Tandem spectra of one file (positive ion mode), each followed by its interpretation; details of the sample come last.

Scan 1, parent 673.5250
m/z 60.0803; intensity 3
m/z 86.0956; intensity 12; ion C5H12N+
m/z 87.0990; intensity 3
m/z 124.9989; intensity 7; ion C2H6O4P+
m/z 184.0724; intensity 100; ion C5H15NO4P+
m/z 185.0757; intensity 31
m/z 186.0769; intensity 13
Interpretation: Fragments are those of a sphingomyelin. Mass fits SM 32:2;O2, C37H73N2O6P, as [M+H]+. Observed at 15.0 min.

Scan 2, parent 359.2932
m/z 57.0692; intensity 30; ion C4H9+
m/z 67.0535; intensity 32; ion C5H7+
m/z 71.0847; intensity 25; ion C5H11+
m/z 81.0689; intensity 60; ion C6H9+
m/z 93.0689; intensity 32; ion C7H9+
m/z 95.0844; intensity 61; ion C7H11+
m/z 105.0687; intensity 29; ion C8H9+
m/z 107.0844; intensity 26; ion C8H11+
m/z 109.1000; intensity 42; ion C8H13+
m/z 119.0843; intensity 44; ion C9H11+
m/z 121.0999; intensity 41; ion C9H13+
m/z 133.0998; intensity 46; ion C10H13+
m/z 135.1153; intensity 27; ion C10H15+
m/z 147.1154; intensity 35; ion C11H15+
m/z 161.1310; intensity 39; ion C12H17+
m/z 175.1466; intensity 34; ion C13H19+
m/z 189.1622; intensity 26; ion C14H21+
m/z 359.2921; intensity 100; ion precursor
Interpretation: Ion formula C24H39O2+; adduct and structure open. Likely class: Fatty Acyls. Confidence 1.00. Observed at 15.0 min.

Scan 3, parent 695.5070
m/z 71.0724; intensity 6
m/z 86.0957; intensity 53; ion C5H12N+
m/z 146.9808; intensity 55; ion C2H5NaO4P+
m/z 153.0016; intensity 4
m/z 299.9778; intensity 4
m/z 359.3348; intensity 5
m/z 512.4413; intensity 100
m/z 540.4448; intensity 4
m/z 636.4347; intensity 47
m/z 695.5103; intensity 7; ion precursor
Interpretation: Likely formula C37H73N2O6P ([M+Na]+, ion C37H73N2NaO6P+). Likely class: Sphingolipids. Confidence 0.98. Observed at 15.0 min.

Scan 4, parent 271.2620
m/z 55.0538; intensity 28; ion C4H7+
m/z 57.0694; intensity 100; ion C4H9+
m/z 59.0487; intensity 10; ion C3H7O+
m/z 67.0537; intensity 6; ion C5H7+
m/z 69.0693; intensity 36; ion C5H9+
m/z 71.0486; intensity 8; ion C4H7O+
m/z 71.0849; intensity 37; ion C5H11+
m/z 73.0643; intensity 8; ion C4H9O+
m/z 81.0692; intensity 16; ion C6H9+
m/z 83.0848; intensity 21; ion C6H11+
m/z 85.1005; intensity 16; ion C6H13+
m/z 89.0590; intensity 8
m/z 95.0848; intensity 11; ion C7H11+
m/z 97.0640; intensity 9; ion C6H9O+
m/z 97.1004; intensity 11; ion C7H13+
m/z 103.0746; intensity 34; ion C5H11O2+
m/z 117.0902; intensity 14; ion C6H13O2+
m/z 271.2620; intensity 40; ion precursor
Interpretation: Likely formula C17H34O2 ([M+H]+, ion C17H35O2+). Likely class: Fatty Acyls. Confidence 0.98. Observed at 15.0 min.
Candidates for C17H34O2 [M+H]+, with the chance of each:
- Methyl hexadecanoate, CCCCCCCCCCCCCCCC(=O)OC: 38%
- not listed: 62%

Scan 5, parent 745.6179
m/z 60.0803; intensity 4; ion C3H10N+
m/z 86.0959; intensity 10; ion C5H12N+
m/z 124.9984; intensity 9; ion C2H6O4P+
m/z 159.9578; intensity 3
m/z 184.0722; intensity 100; ion C5H15NO4P+
m/z 185.0758; intensity 24
m/z 186.0773; intensity 9
m/z 501.9982; intensity 4
Interpretation: Lipid: SM 37:1;O2 (C42H85N2O6P, [M+H]+). Observed at 15.0 min.

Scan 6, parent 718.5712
m/z 60.0803; intensity 3
m/z 86.0957; intensity 14; ion C5H12N+
m/z 87.0991; intensity 3
m/z 124.9989; intensity 6; ion C2H6O4P+
m/z 184.0725; intensity 100; ion C5H15NO4P+
m/z 185.0759; intensity 26
m/z 186.0771; intensity 10
Interpretation: ether phosphatidylcholine; PC O-32:1; C40H80NO7P; [M+H]+. Observed at 15.1 min.

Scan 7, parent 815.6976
m/z 57.0694; intensity 6; ion C4H9+
m/z 60.0804; intensity 5; ion C3H10N+
m/z 67.0538; intensity 4; ion C5H7+
m/z 71.0723; intensity 8
m/z 71.0849; intensity 5; ion C5H11+
m/z 72.0804; intensity 4; ion C4H10N+
m/z 86.0957; intensity 50; ion C5H12N+
m/z 89.0590; intensity 8
m/z 95.0849; intensity 6; ion C7H11+
m/z 104.1061; intensity 8; ion C5H14NO+
m/z 124.9990; intensity 16; ion C2H6O4P+
m/z 163.0147; intensity 10; ion C5H8O4P+
m/z 184.0725; intensity 100; ion C5H15NO4P+
m/z 185.0761; intensity 18
m/z 186.0776; intensity 8
m/z 343.1959; intensity 5; ion C13H32N2O6P+
m/z 506.3591; intensity 8
m/z 526.3317; intensity 6
Interpretation: sphingomyelin; SM 42:1;O2; C47H95N2O6P; [M+H]+. Observed at 15.1 min.

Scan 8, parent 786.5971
m/z 60.0803; intensity 3
m/z 86.0957; intensity 13; ion C5H12N+
m/z 87.0991; intensity 3
m/z 124.9989; intensity 7; ion C2H6O4P+
m/z 184.0724; intensity 100; ion C5H15NO4P+
m/z 185.0757; intensity 23
m/z 186.0770; intensity 9
Interpretation: Level 3: PC 36:2 | C44H84NO8P | [M+H]+. Observed at 15.1 min.

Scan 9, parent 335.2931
m/z 55.0538; intensity 13; ion C4H7+
m/z 67.0536; intensity 64; ion C5H7+
m/z 69.0692; intensity 17; ion C5H9+
m/z 79.0534; intensity 9; ion C6H7+
m/z 81.0691; intensity 100; ion C6H9+
m/z 83.0847; intensity 13; ion C6H11+
m/z 93.0691; intensity 14; ion C7H9+
m/z 95.0847; intensity 94; ion C7H11+
m/z 107.0847; intensity 13; ion C8H11+
m/z 109.1003; intensity 50; ion C8H13+
m/z 121.1004; intensity 11; ion C9H13+
m/z 123.1159; intensity 20; ion C9H15+
m/z 135.1159; intensity 12; ion C10H15+
m/z 173.1313; intensity 10; ion C13H17+
m/z 289.2514; intensity 11; ion C20H33O+
m/z 303.2158; intensity 13
m/z 321.2260; intensity 47
m/z 335.2933; intensity 16; ion precursor
Interpretation: Ion formula C22H39O2+; adduct and structure open. Confidence 1.00. Observed at 15.2 min.

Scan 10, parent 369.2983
m/z 57.0694; intensity 54; ion C4H9+
m/z 69.0693; intensity 35; ion C5H9+
m/z 71.0849; intensity 41; ion C5H11+
m/z 81.0692; intensity 71; ion C6H9+
m/z 83.0847; intensity 36; ion C6H11+
m/z 93.0690; intensity 29; ion C7H9+
m/z 95.0847; intensity 74; ion C7H11+
m/z 107.0847; intensity 28; ion C8H11+
m/z 109.1003; intensity 77; ion C8H13+
m/z 119.0845; intensity 29; ion C9H11+
m/z 121.1003; intensity 33; ion C9H13+
m/z 123.1158; intensity 31; ion C9H15+
m/z 135.1158; intensity 75; ion C10H15+
m/z 147.1158; intensity 100; ion C11H15+
m/z 149.1316; intensity 45; ion C11H17+
m/z 161.1315; intensity 95; ion C12H17+
m/z 175.1472; intensity 40; ion C13H19+
m/z 215.1785; intensity 31
Interpretation: Ion formula C22H41O4+; adduct and structure open. Confidence 0.95. Observed at 15.3 min.

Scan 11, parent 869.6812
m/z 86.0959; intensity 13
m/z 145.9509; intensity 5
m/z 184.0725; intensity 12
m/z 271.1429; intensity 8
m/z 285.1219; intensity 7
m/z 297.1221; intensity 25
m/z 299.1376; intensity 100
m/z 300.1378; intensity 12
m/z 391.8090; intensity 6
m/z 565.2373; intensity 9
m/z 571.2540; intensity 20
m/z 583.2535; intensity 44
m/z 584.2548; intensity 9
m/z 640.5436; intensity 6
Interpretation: No annotation. Observed at 15.3 min.

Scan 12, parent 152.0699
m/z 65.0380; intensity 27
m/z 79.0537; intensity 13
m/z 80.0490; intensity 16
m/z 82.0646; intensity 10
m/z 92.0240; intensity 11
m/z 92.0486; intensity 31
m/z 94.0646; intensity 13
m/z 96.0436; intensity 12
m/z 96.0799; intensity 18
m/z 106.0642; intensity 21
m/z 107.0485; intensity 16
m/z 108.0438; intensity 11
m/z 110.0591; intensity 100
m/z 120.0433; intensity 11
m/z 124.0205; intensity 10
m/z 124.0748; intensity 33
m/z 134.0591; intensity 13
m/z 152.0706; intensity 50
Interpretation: No annotation. Observed at 15.3 min.

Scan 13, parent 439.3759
m/z 55.0538; intensity 7; ion C4H7+
m/z 57.0694; intensity 100; ion C4H9+
m/z 67.0536; intensity 18; ion C5H7+
m/z 69.0692; intensity 8; ion C5H9+
m/z 71.0849; intensity 51; ion C5H11+
m/z 81.0692; intensity 22; ion C6H9+
m/z 83.0847; intensity 16; ion C6H11+
m/z 85.1004; intensity 32; ion C6H13+
m/z 95.0848; intensity 51; ion C7H11+
m/z 97.1005; intensity 7; ion C7H13+
m/z 109.1003; intensity 32; ion C8H13+
m/z 123.1158; intensity 10; ion C9H15+
m/z 155.1413; intensity 4; ion C10H19O+
m/z 183.1733; intensity 27; ion C12H23O+
m/z 327.0768; intensity 31
m/z 328.0803; intensity 5
m/z 383.1392; intensity 15
m/z 439.3763; intensity 41; ion precursor
Interpretation: Likely formula C27H52O5 ([M+H-H2O]+, ion C27H51O4+). Likely class: Glycerolipids. Confidence 0.92. Observed at 15.4 min.

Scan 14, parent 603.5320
m/z 55.0537; intensity 24; ion C4H7+
m/z 57.0693; intensity 81; ion C4H9+
m/z 67.0535; intensity 84; ion C5H7+
m/z 68.0569; intensity 12
m/z 69.0692; intensity 34; ion C5H9+
m/z 71.0848; intensity 61; ion C5H11+
m/z 79.0534; intensity 17; ion C6H7+
m/z 81.0690; intensity 100; ion C6H9+
m/z 82.0724; intensity 18
m/z 83.0847; intensity 31; ion C6H11+
m/z 85.1003; intensity 36; ion C6H13+
m/z 93.0689; intensity 18; ion C7H9+
m/z 95.0846; intensity 95; ion C7H11+
m/z 96.0880; intensity 20
m/z 97.1002; intensity 26; ion C7H13+
m/z 109.1001; intensity 44; ion C8H13+
m/z 123.1157; intensity 25; ion C9H15+
m/z 264.2672; intensity 22
Interpretation: Ion formula C39H71O4+; adduct and structure open. Likely class: Glycerolipids. Confidence 0.93. Observed at 15.4 min.

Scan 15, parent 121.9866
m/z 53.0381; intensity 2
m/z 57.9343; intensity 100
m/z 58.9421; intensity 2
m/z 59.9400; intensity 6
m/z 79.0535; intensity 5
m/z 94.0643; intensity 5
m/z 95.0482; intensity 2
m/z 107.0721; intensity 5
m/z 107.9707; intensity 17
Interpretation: Not annotated. Observed at 15.4 min.

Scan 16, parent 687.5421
m/z 60.0803; intensity 3
m/z 86.0957; intensity 10; ion C5H12N+
m/z 124.9989; intensity 6; ion C2H6O4P+
m/z 184.0724; intensity 100; ion C5H15NO4P+
m/z 185.0758; intensity 15
Interpretation: sphingomyelin; SM 33:2;O2; C38H75N2O6P; [M+H]+. Observed at 15.4 min.

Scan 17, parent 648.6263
m/z 57.0694; intensity 5; ion C4H9+
m/z 67.0537; intensity 6; ion C5H7+
m/z 69.0691; intensity 5; ion C5H9+
m/z 79.0535; intensity 5; ion C6H7+
m/z 81.0692; intensity 7; ion C6H9+
m/z 91.0535; intensity 6; ion C7H7+
m/z 93.0692; intensity 5; ion C7H9+
m/z 95.0847; intensity 6; ion C7H11+
m/z 105.0693; intensity 5; ion C8H9+
m/z 121.1006; intensity 4; ion C9H13+
m/z 133.1003; intensity 5; ion C10H13+
m/z 184.0718; intensity 22
m/z 252.2664; intensity 8; ion C17H34N+
m/z 264.2362; intensity 7
m/z 264.2672; intensity 100; ion C18H34N+
m/z 278.2844; intensity 6
m/z 279.2880; intensity 7
m/z 282.2772; intensity 11; ion C18H36NO+
Interpretation: ceramide; Cer 18:1;O2/24:1; C42H81NO3; [M+H]+. Observed at 15.4 min.

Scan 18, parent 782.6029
m/z 60.0803; intensity 3
m/z 86.0957; intensity 11; ion C5H12N+
m/z 124.9990; intensity 7; ion C2H6O4P+
m/z 184.0725; intensity 100; ion C5H15NO4P+
m/z 185.0758; intensity 12
m/z 186.0769; intensity 4
Interpretation: Tentative composition C45H85NO7P+. Confidence 0.85. Observed at 15.4 min.

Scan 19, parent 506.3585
m/z 57.0696; intensity 9; ion C4H9+
m/z 71.0726; intensity 6
m/z 71.0851; intensity 8; ion C5H11+
m/z 81.0696; intensity 3
m/z 85.1007; intensity 4; ion C6H13+
m/z 86.0959; intensity 100; ion C5H12N+
m/z 95.0849; intensity 4
m/z 124.9991; intensity 21; ion C2H6O4P+
m/z 163.0148; intensity 36; ion C5H8O4P+
m/z 181.0254; intensity 7; ion C5H10O5P+
m/z 184.0726; intensity 9; ion C5H15NO4P+
m/z 311.2920; intensity 2
m/z 447.2848; intensity 15; ion C23H44O6P+
m/z 506.3589; intensity 91; ion precursor
Interpretation: Ion formula C26H53NO6P+; adduct and structure open. Likely class: Glycerophospholipids. Confidence 1.00. Observed at 15.4 min.

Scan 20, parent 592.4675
m/z 60.0804; intensity 6; ion C3H10N+
m/z 86.0958; intensity 13; ion C5H12N+
m/z 104.1063; intensity 100; ion C5H14NO+
m/z 124.9991; intensity 7; ion C2H6O4P+
m/z 184.0724; intensity 20; ion C5H15NO4P+
m/z 592.4669; intensity 11; ion precursor
Interpretation: [M+H]+ of LPC O-24:1, C32H66NO6P. Confidence 0.95. Observed at 15.5 min.

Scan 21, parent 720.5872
m/z 60.0803; intensity 72; ion C3H10N+
m/z 86.0957; intensity 12; ion C5H12N+
m/z 87.0990; intensity 2
m/z 124.9990; intensity 7; ion C2H6O4P+
m/z 184.0725; intensity 100; ion C5H15NO4P+
m/z 185.0758; intensity 27
m/z 186.0770; intensity 11
Interpretation: Level 3: PC O-32:0 | C40H82NO7P | [M+H]+. Observed at 15.5 min.

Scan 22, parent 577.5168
m/z 55.0538; intensity 31; ion C4H7+
m/z 57.0694; intensity 95; ion C4H9+
m/z 67.0537; intensity 45; ion C5H7+
m/z 69.0692; intensity 55; ion C5H9+
m/z 71.0849; intensity 68; ion C5H11+
m/z 73.0462; intensity 21
m/z 81.0692; intensity 75; ion C6H9+
m/z 83.0848; intensity 60; ion C6H11+
m/z 85.1005; intensity 45; ion C6H13+
m/z 91.0565; intensity 26
m/z 95.0848; intensity 90; ion C7H11+
m/z 97.1004; intensity 40; ion C7H13+
m/z 109.1003; intensity 56; ion C8H13+
m/z 121.1002; intensity 25; ion C9H13+
m/z 135.1163; intensity 22; ion C10H15+
m/z 239.0932; intensity 23
m/z 264.2680; intensity 26
m/z 577.5153; intensity 100; ion precursor
Interpretation: Tentative composition C37H69O4+. Observed at 15.5 min.

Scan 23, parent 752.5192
m/z 60.0802; intensity 4
m/z 86.0956; intensity 15; ion C5H12N+
m/z 87.0990; intensity 3
m/z 124.9989; intensity 8; ion C2H6O4P+
m/z 184.0724; intensity 100; ion C5H15NO4P+
m/z 185.0757; intensity 26
m/z 186.0769; intensity 9
Interpretation: Lipid: PC 34:5 (C42H74NO8P, [M+H]+). Observed at 15.6 min.

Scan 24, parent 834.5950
m/z 55.0538; intensity 3
m/z 60.0803; intensity 4; ion C3H10N+
m/z 67.0536; intensity 7; ion C5H7+
m/z 69.0693; intensity 3
m/z 71.0723; intensity 5
m/z 81.0691; intensity 8; ion C6H9+
m/z 83.0849; intensity 4
m/z 86.0957; intensity 41; ion C5H12N+
m/z 95.0847; intensity 7; ion C7H11+
m/z 97.1001; intensity 3
m/z 109.1007; intensity 3
m/z 121.1005; intensity 2
m/z 124.9989; intensity 9; ion C2H6O4P+
m/z 146.9808; intensity 62
m/z 184.0724; intensity 100; ion C5H15NO4P+
m/z 629.5481; intensity 4
m/z 651.5311; intensity 14; ion C43H71O4+
m/z 775.5267; intensity 4
Interpretation: [M+H]+ of PC 40:6, C48H84NO8P. Confidence 0.95. Observed at 15.6 min.

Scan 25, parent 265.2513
m/z 55.0537; intensity 69; ion C4H7+
m/z 57.0694; intensity 44; ion C4H9+
m/z 67.0536; intensity 54; ion C5H7+
m/z 69.0692; intensity 100; ion C5H9+
m/z 79.0535; intensity 28; ion C6H7+
m/z 81.0691; intensity 74; ion C6H9+
m/z 83.0848; intensity 60; ion C6H11+
m/z 93.0690; intensity 38; ion C7H9+
m/z 95.0847; intensity 61; ion C7H11+
m/z 97.0639; intensity 37; ion C6H9O+
m/z 97.1003; intensity 47; ion C7H13+
m/z 107.0846; intensity 28; ion C8H11+
m/z 109.1002; intensity 34; ion C8H13+
m/z 111.0794; intensity 20; ion C7H11O+
m/z 121.1002; intensity 47; ion C9H13+
m/z 135.1159; intensity 39; ion C10H15+
m/z 149.1314; intensity 21; ion C11H17+
m/z 265.2498; intensity 53; ion precursor
Interpretation: Ion formula C18H33O+; adduct and structure open. Likely class: Fatty Acyls. Confidence 1.00. Observed at 15.6 min.

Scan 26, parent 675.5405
m/z 60.0803; intensity 3
m/z 86.0957; intensity 11; ion C5H12N+
m/z 87.0991; intensity 3
m/z 124.9990; intensity 7; ion C2H6O4P+
m/z 184.0724; intensity 100; ion C5H15NO4P+
m/z 185.0758; intensity 30
m/z 186.0770; intensity 14
Interpretation: Level 3: SM 32:1;O2 | C37H75N2O6P | [M+H]+. Observed at 15.6 min.

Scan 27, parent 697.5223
m/z 71.0718; intensity 7
m/z 86.0951; intensity 56; ion C5H12N+
m/z 146.9799; intensity 56
m/z 252.2297; intensity 2
m/z 280.2614; intensity 3
m/z 474.4641; intensity 6; ion C32H60NO+
m/z 492.4744; intensity 2
m/z 514.4567; intensity 100
m/z 638.4485; intensity 47; ion C34H66NNaO6P+
m/z 697.5215; intensity 9; ion precursor
Interpretation: [M+Na]+ of SM 32:1;O2, C37H75N2O6P. Confidence 0.98. Observed at 15.6 min.

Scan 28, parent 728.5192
m/z 60.0803; intensity 4
m/z 86.0957; intensity 18; ion C5H12N+
m/z 104.1062; intensity 3
m/z 124.9990; intensity 6; ion C2H6O4P+
m/z 184.0725; intensity 100; ion C5H15NO4P+
m/z 185.0757; intensity 14
Interpretation: phosphatidylcholine; PC 32:3; C40H74NO8P; [M+H]+. Observed at 15.6 min.

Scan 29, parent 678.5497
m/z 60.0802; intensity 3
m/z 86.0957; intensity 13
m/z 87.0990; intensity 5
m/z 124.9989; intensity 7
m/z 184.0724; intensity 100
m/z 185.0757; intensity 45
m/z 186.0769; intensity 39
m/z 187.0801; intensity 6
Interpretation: No confident match or formula. Observed at 15.6 min.

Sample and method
Organism or sample type: Homo sapiens
MS platform: Orbitrap Fusion Lumos
Preparation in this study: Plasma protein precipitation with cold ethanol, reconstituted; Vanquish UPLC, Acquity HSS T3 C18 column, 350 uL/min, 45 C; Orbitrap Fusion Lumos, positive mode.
Group: suite 2 material A
Method: C18 HSS T3, positive mode
Material: plasma (NIST RM 8231 suite)
Extract: cold ethanol protein precipitation
Dataset: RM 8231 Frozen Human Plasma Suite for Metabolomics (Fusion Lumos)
